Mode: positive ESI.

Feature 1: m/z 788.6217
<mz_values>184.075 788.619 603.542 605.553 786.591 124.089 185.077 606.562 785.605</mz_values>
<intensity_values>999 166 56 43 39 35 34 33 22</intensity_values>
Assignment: Lipid PC 36:1 (C44H86NO8P, [M+H]+); chains and positions are not fixed. Confidence 0.90. It comes off at 12.4 min.
Fragment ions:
788.619 = C44H87NO8P+ precursor
184.075 = C12H10NO+

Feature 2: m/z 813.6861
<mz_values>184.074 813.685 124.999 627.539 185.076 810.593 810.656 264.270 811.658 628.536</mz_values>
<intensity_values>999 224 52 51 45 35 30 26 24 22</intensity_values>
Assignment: Lipid: SM 42:2;O2 (C47H93N2O6P, [M+H]+). It comes off at 11.4 min.
Fragment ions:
813.685 = C47H94N2O6P+ precursor
124.999 = C2H6O4P+

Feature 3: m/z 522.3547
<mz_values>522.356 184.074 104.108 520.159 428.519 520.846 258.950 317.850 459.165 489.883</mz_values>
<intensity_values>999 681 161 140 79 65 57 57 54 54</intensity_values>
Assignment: The ion is C26H53NO7P+. Likely class: Glycerophospholipids. Confidence 0.96. It comes off at 8.7 min.

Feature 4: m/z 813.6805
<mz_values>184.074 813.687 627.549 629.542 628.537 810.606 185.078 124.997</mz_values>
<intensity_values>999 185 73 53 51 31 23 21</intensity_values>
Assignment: Fragments are those of a sphingomyelin. Mass fits SM 42:2;O2, C47H93N2O6P, as [M+H]+. It comes off at 10.0 min.
Fragment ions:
813.687 = C47H94N2O6P+ precursor
627.549 = C38H76O4P+ loss of C9H18N2O2

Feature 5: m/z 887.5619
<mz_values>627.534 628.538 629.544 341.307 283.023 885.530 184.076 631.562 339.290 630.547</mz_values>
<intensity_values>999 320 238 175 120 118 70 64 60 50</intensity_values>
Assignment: C47H84O13P+; most likely C47H83O13P as [M+H]+. No structure assigned. Confidence 0.93. It comes off at 10.7 min.
Fragment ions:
631.562 = C41H75O4+
627.534 = C41H71O4+
339.290 = C21H39O3+

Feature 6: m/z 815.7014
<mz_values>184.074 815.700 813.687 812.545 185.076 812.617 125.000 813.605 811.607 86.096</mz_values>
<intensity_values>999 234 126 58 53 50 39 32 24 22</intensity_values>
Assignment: Fragments are those of a sphingomyelin. Mass fits SM 42:1;O2, C47H95N2O6P, as [M+H]+. Only the total of carbons and double bonds is known. It comes off at 12.8 min.
Fragment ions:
815.700 = C47H96N2O6P+ precursor
184.074 = C12H10NO+

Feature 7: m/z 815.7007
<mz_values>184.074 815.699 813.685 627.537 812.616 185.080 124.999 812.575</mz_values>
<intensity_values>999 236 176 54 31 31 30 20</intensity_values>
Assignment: SM 42:1;O2, C47H95N2O6P, [M+H]+; sphingomyelin by its class-specific fragments. It comes off at 11.7 min.
Fragment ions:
815.699 = C47H96N2O6P+ precursor
184.074 = C12H10NO+

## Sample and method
Mass spectrometer: maXis
This injection: run type: pooled QC
Dataset: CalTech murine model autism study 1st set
